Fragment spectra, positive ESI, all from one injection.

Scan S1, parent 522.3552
m=86.0961 h=55 C5H12N+;
m=104.1066 h=676 C5H14NO+;
m=184.0730 h=999 C5H15NO4P+;
m=504.3466 h=55;
m=522.3582 h=121 precursor
Call: Fragments are those of a lysophosphatidylcholine. Mass fits LPC 18:1, C26H52NO7P, as [M+H]+. Retention time: 22.0 min.

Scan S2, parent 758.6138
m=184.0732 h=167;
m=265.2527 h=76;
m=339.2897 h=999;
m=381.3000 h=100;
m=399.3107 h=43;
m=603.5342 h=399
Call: No confident match or formula. Retention time: 21.9 min.

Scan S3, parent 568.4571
m=81.0697 h=46 C6H9+;
m=104.1070 h=61 C5H14NO+;
m=123.1163 h=210 C9H15+;
m=184.0727 h=204 C9H12O4+•;
m=311.2937 h=141 C20H39O2+;
m=368.3514 h=999 C23H46NO2+;
m=568.4540 h=279 precursor
Call: Composition C33H62NO6+; not identified further. Retention time: 22.1 min.

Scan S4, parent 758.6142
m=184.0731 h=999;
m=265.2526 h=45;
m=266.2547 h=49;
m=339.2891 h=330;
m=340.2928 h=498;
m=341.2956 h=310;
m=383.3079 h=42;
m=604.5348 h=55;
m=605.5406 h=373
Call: Unknown. Retention time: 21.9 min.

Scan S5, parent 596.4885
m=123.1161 h=222 C9H15+;
m=339.3246 h=123 C22H43O2+;
m=396.3831 h=999 C25H50NO2+;
m=596.4873 h=278 precursor
Call: Composition C35H66NO6+; not identified further. Likely class: Fatty Acyls. Retention time: 22.1 min.

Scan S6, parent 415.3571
m=119.0853 h=999 C9H11+;
m=151.0752 h=414 C9H11O2+;
m=177.0909 h=131 C11H13O2+;
m=191.1067 h=107 C12H15O2+;
m=205.1225 h=72 C13H17O2+
Call: Composition C28H47O2+; not identified further. Retention time: 21.9 min.

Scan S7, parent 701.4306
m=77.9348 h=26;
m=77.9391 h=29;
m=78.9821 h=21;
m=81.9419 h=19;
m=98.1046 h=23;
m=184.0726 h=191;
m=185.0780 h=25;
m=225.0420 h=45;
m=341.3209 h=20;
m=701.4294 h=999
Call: No confident match or formula. Retention time: 21.9 min.

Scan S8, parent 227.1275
m=55.0177 h=103 C3H3O+ (loss of C9H16O3);
m=55.0541 h=999 C4H7+ (loss of C8H12O4);
m=69.0698 h=63 C5H9+ (loss of C7H10O4);
m=73.0282 h=236 C3H5O2+ (loss of C9H14O2);
m=81.0694 h=40 C6H9+ (loss of C6H10O4);
m=83.0853 h=502 C6H11+ (loss of C6H8O4);
m=100.1121 h=70
Call: C12H19O4+; most likely C12H18O4 as [M+H]+. No structure assigned. Retention time: 21.8 min.
Possible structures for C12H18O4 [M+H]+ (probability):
1,6-Bis(acryloyloxy)hexane, C=CC(=O)OCCCCCCOC(=O)C=C 0.49
(3-methyl-5-prop-2-enoyloxypentyl) prop-2-enoate, C=CC(=O)OCCC(C)CCOC(=O)C=C 0.07
2-prop-2-enoyloxyhexyl prop-2-enoate, C=CC(=O)OCC(CCCC)OC(=O)C=C 0.04
5-prop-2-enoyloxyhexyl prop-2-enoate, C=CC(=O)OCCCCC(C)OC(=O)C=C 0.04
other 0.36

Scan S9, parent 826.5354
m=86.0960 h=214 C5H12N+;
m=146.9811 h=516 C2H5NaO4P+;
m=184.0726 h=195;
m=305.2448 h=87 C18H34NaO2+;
m=337.2740 h=61 C21H37O3+;
m=621.4872 h=70 C41H65O4+;
m=643.4691 h=999;
m=767.4615 h=169 C43H69NaO8P+ (loss of C3H9N);
m=826.5328 h=68 precursor
Call: C46H78NNaO8P+; most likely C46H78NO8P as [M+Na]+. No structure assigned. Retention time: 21.8 min.

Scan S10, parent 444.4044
m=57.0697 h=58 C4H9+;
m=71.0853 h=133 C5H11+;
m=121.1007 h=76 C9H13+;
m=139.1112 h=216 C9H15O+;
m=185.1166 h=752 C10H17O3+;
m=203.1271 h=999 C10H19O4+
Call: Composition C26H54NO4+; not identified further. Retention time: 21.9 min.

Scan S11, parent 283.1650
m=55.0177 h=128 C3H3O+;
m=55.0540 h=241 C4H7+;
m=57.0697 h=171 C4H9+;
m=69.0696 h=377 C5H9+;
m=71.0853 h=91 C5H11+;
m=83.0852 h=328 C6H11+;
m=85.1008 h=48 C6H13+ (loss of C8H10N2O4);
m=88.0753 h=500 C4H10NO+ (loss of C10H13NO3);
m=97.1008 h=236 C7H13+ (loss of C7H10N2O4);
m=111.1163 h=62 C8H15+ (loss of C6H8N2O4);
m=142.0856 h=999 C7H12NO2+ (loss of C7H11NO2)
Call: Tentative composition C14H23N2O4+. Retention time: 21.9 min.

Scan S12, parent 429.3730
m=57.0699 h=54 C4H9+;
m=71.0856 h=74 C5H11+;
m=85.1012 h=50 C6H13+;
m=95.0855 h=43 C7H11+;
m=149.0960 h=69 C10H13O+;
m=163.1116 h=201 C11H15O+;
m=164.1150 h=117;
m=165.0909 h=999 C10H13O2+;
m=166.0942 h=523;
m=175.1116 h=54 C12H15O+;
m=177.0908 h=76 C11H13O2+;
m=178.0943 h=50;
m=191.1065 h=98 C12H15O2+;
m=192.1098 h=63;
m=205.1221 h=106 C13H17O2+;
m=206.1255 h=88;
m=219.1378 h=64 C14H19O2+;
m=220.1413 h=65
Call: Composition C29H49O2+; not identified further. Retention time: 21.9 min.
Possible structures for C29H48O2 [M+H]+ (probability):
Cc1c(C)c2c(c(C)c1O)CCC(C)(C=CCC(C)CCCC(C)CCCC(C)C)O2 0.26
other 0.74

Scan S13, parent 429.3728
m=71.0857 h=58 C5H11+;
m=85.1013 h=42 C6H13+;
m=95.0856 h=41 C7H11+;
m=149.0961 h=70 C10H13O+;
m=163.1118 h=199 C11H15O+;
m=165.0911 h=999 C10H13O2+;
m=175.1117 h=59 C12H15O+;
m=177.0909 h=84 C11H13O2+;
m=191.1066 h=103 C12H15O2+;
m=205.1223 h=118 C13H17O2+;
m=219.1379 h=77 C14H19O2+;
m=233.1534 h=42 C15H21O2+ (loss of C14H28);
m=429.3721 h=197 precursor
Call: Composition C29H49O2+; not identified further. Retention time: 21.9 min.

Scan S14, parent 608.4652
m=86.0962 h=59 C5H12N+;
m=104.1068 h=780 C5H14NO+;
m=105.1101 h=149;
m=184.0730 h=999 C5H15NO4P+;
m=185.0763 h=190;
m=591.4574 h=82
Call: LPC 24:0, C32H66NO7P, [M+H]+; lysophosphatidylcholine by its class-specific fragments. Retention time: 22.0 min.

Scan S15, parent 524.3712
m=86.0962 h=41 C5H12N+;
m=104.1067 h=610 C5H14NO+;
m=105.1100 h=166;
m=184.0728 h=999 C5H15NO4P+;
m=185.0762 h=227;
m=354.3269 h=41
Call: LPC 18:0, C26H54NO7P, [M+H]+; lysophosphatidylcholine by its class-specific fragments. Retention time: 21.8 min.

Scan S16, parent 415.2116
m=73.0467 h=55;
m=119.0853 h=999 C9H11+;
m=120.0886 h=541;
m=150.0668 h=54;
m=151.0752 h=475 C9H11O2+;
m=152.0786 h=164;
m=177.0906 h=120 C11H13O2+;
m=178.0941 h=65;
m=191.1060 h=134 C12H15O2+;
m=192.1099 h=67;
m=205.1226 h=65 C13H17O2+;
m=206.1248 h=42
Call: Composition C24H31O6+; not identified further. Retention time: 21.8 min.

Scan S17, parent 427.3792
m=57.0697 h=141 C4H9+;
m=69.0696 h=41 C5H9+;
m=71.0852 h=215 C5H11+;
m=72.0886 h=77;
m=81.0694 h=65 C6H9+;
m=97.1008 h=50 C7H13+;
m=121.1007 h=197 C9H13+;
m=122.1041 h=112;
m=139.1111 h=479 C9H15O+;
m=140.1145 h=255;
m=149.0957 h=49 C10H13O+;
m=185.1165 h=812 C10H17O3+;
m=186.1199 h=500;
m=187.0746 h=168;
m=203.1270 h=999 C10H19O4+;
m=204.1305 h=639
Call: C26H51O4+; most likely C26H50O4 as [M+H]+. No structure assigned. Retention time: 21.9 min.
Possible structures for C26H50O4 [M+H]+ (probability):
bis (2ethylhexyl) sebacate, CCCCC(CC)COC(=O)CCCCCCCCC(=O)OCC(CC)CCCC 0.10
Dioctyl sebacate, CCCCCCCCOC(=O)CCCCCCCCC(=O)OCCCCCCCC 0.10
bis(6-methylheptyl) decanedioate, CC(C)CCCCCOC(=O)CCCCCCCCC(=O)OCCCCCC(C)C 0.03
other 0.77

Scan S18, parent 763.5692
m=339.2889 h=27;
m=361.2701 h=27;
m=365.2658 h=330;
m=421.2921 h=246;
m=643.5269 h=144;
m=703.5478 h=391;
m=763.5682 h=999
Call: Not annotated. Retention time: 21.9 min.

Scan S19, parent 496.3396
m=86.0961 h=49 C5H12N+;
m=104.1067 h=654 C5H14NO+;
m=184.0730 h=999 C5H15NO4P+;
m=478.3308 h=42;
m=496.3413 h=124 precursor
Call: LPC 16:0, C24H50NO7P, [M+H]+; lysophosphatidylcholine by its class-specific fragments. The spectrum gives chain length, not branching or attachment site. Retention time: 21.8 min.

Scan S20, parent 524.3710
m=86.0962 h=46 C5H12N+;
m=104.1067 h=660 C5H14NO+;
m=184.0731 h=999 C5H15NO4P+;
m=506.3624 h=51;
m=524.3715 h=170 precursor
Call: LPC 18:0, C26H54NO7P, [M+H]+; lysophosphatidylcholine by its class-specific fragments. The spectrum gives chain length, not branching or attachment site. Retention time: 22.0 min.

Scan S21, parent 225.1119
m=55.0177 h=999 C3H3O+ (loss of C9H14O3);
m=79.0540 h=137 C6H7+ (loss of C6H10O4);
m=81.0696 h=340 C6H9+ (loss of C6H8O4);
m=105.0331 h=350 C7H5O+ (loss of C5H12O3);
m=209.0107 h=42
Call: Composition C12H17O4+; not identified further. Retention time: 21.8 min.

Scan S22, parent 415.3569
m=119.0854 h=999 C9H11+;
m=151.0753 h=369 C9H11O2+;
m=177.0910 h=133 C11H13O2+;
m=191.1067 h=85 C12H15O2+;
m=205.1226 h=63 C13H17O2+
Call: Composition C28H47O2+; not identified further. Retention time: 22.1 min.

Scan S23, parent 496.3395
m=86.0961 h=47 C5H12N+;
m=104.1067 h=650 C5H14NO+;
m=184.0731 h=999 C5H15NO4P+;
m=478.3313 h=42;
m=496.3413 h=118 precursor
Call: Fragments are those of a lysophosphatidylcholine. Mass fits LPC 16:0, C24H50NO7P, as [M+H]+. Retention time: 22.1 min.

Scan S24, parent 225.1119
m=55.0177 h=999 C3H3O+ (loss of C9H14O3);
m=57.0698 h=70 C4H9+ (loss of C8H8O4);
m=79.0539 h=143 C6H7+ (loss of C6H10O4);
m=81.0696 h=376 C6H9+ (loss of C6H8O4);
m=95.0853 h=50 C7H11+ (loss of C5H6O4);
m=105.0332 h=484 C7H5O+ (loss of C5H12O3);
m=147.0438 h=58 C9H7O2+ (loss of C3H10O2);
m=209.0117 h=58
Call: C12H17O4+; most likely C12H16O4 as [M+H]+. No structure assigned. Retention time: 22.1 min.
Possible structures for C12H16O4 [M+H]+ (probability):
(2-prop-2-enoyloxycyclohexyl) prop-2-enoate, C=CC(=O)OC1CCCCC1OC(=O)C=C 0.08
(4-prop-2-enoyloxycyclohexyl) prop-2-enoate, C=CC(=O)OC1CCC(OC(=O)C=C)CC1 0.08
(3-prop-2-enoyloxycyclohexyl) prop-2-enoate, C=CC(=O)OC1CCCC(OC(=O)C=C)C1 0.03
other 0.81

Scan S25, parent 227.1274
m=55.0177 h=88 C3H3O+ (loss of C9H16O3);
m=55.0541 h=999 C4H7+ (loss of C8H12O4);
m=57.0697 h=55 C4H9+ (loss of C8H10O4);
m=69.0698 h=61 C5H9+ (loss of C7H10O4);
m=73.0282 h=212 C3H5O2+ (loss of C9H14O2);
m=81.0695 h=58 C6H9+ (loss of C6H10O4);
m=83.0853 h=537 C6H11+ (loss of C6H8O4);
m=100.1117 h=50
Call: C12H19O4+; most likely C12H18O4 as [M+H]+. No structure assigned. Retention time: 22.0 min.
Possible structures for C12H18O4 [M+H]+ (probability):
1,6-Bis(acryloyloxy)hexane, C=CC(=O)OCCCCCCOC(=O)C=C 0.48
(3-methyl-5-prop-2-enoyloxypentyl) prop-2-enoate, C=CC(=O)OCCC(C)CCOC(=O)C=C 0.07
2-prop-2-enoyloxyhexyl prop-2-enoate, C=CC(=O)OCC(CCCC)OC(=O)C=C 0.04
5-prop-2-enoyloxyhexyl prop-2-enoate, C=CC(=O)OCCCCC(C)OC(=O)C=C 0.04
other 0.37

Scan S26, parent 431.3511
m=57.0698 h=114 C4H9+;
m=71.0854 h=110 C5H11+;
m=83.0853 h=77 C6H11+;
m=85.1011 h=97 C6H13+;
m=95.0853 h=87 C7H11+;
m=119.0853 h=544 C9H11+;
m=135.0802 h=207 C9H11O+;
m=151.0753 h=152 C9H11O2+;
m=165.0909 h=215 C10H13O2+;
m=166.0943 h=223;
m=167.0702 h=999 C9H11O3+;
m=167.0965 h=193;
m=168.0735 h=516;
m=179.0702 h=82 C10H11O3+;
m=193.0859 h=117 C11H13O3+;
m=194.0896 h=72;
m=207.1015 h=159 C12H15O3+;
m=208.1047 h=99
Call: Composition C28H47O3+; not identified further. Retention time: 21.8 min.
Possible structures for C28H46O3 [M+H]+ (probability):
CC(=CCC1=C(O)C(C)=C(C)C(=O)C1=O)CCCC(C)CCCC(C)CCCC(C)C 0.12
CC1=C(C)C2=C(CCC(C)(CCCC(C)CCCC(C)CCCC(C)C)O2)C(=O)C1=O 0.03
Cc1c(O)cc2c(c1C)OC(C)(CCCC(C)CCCC(C)CCCC(C)C)CC2=O 0.03
other 0.82

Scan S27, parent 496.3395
m=86.0961 h=56 C5H12N+;
m=104.1066 h=693 C5H14NO+;
m=105.1101 h=169;
m=184.0730 h=999 C5H15NO4P+;
m=185.0763 h=288;
m=479.3351 h=75
Call: Lipid: LPC 16:0 (C24H50NO7P, [M+H]+). The spectrum gives chain length, not branching or attachment site. Retention time: 21.9 min.

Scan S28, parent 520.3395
m=74.0599 h=102 C3H8NO+;
m=102.1273 h=50 C6H16N+;
m=104.1067 h=613 C5H14NO+;
m=165.0904 h=49 C10H13O2+;
m=184.0730 h=999 C5H15NO4P+;
m=429.3729 h=90;
m=502.3298 h=41;
m=520.3414 h=91 precursor
Call: Fragments are those of a lysophosphatidylcholine. Mass fits LPC 18:2, C26H50NO7P, as [M+H]+. The chain is known only by its carbons and double bonds. Retention time: 22.0 min.

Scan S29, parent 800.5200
m=86.0959 h=232 C5H12N+;
m=146.9810 h=403 C2H5NaO4P+;
m=184.0724 h=152;
m=595.4714 h=126 C39H63O4+;
m=617.4529 h=999;
m=741.4452 h=223 C41H67NaO8P+ (loss of C3H9N);
m=800.5192 h=97 precursor
Call: C44H76NNaO8P+; most likely C44H76NO8P as [M+Na]+. No structure assigned. Likely class: Glycerophospholipids. Retention time: 22.0 min.

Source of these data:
Species: Homo sapiens
MS platform: Orbitrap Eclipse
This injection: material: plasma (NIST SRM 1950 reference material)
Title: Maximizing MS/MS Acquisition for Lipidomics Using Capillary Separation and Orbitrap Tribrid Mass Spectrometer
Tags: lipidomics, nanoLC, tribrid instrument
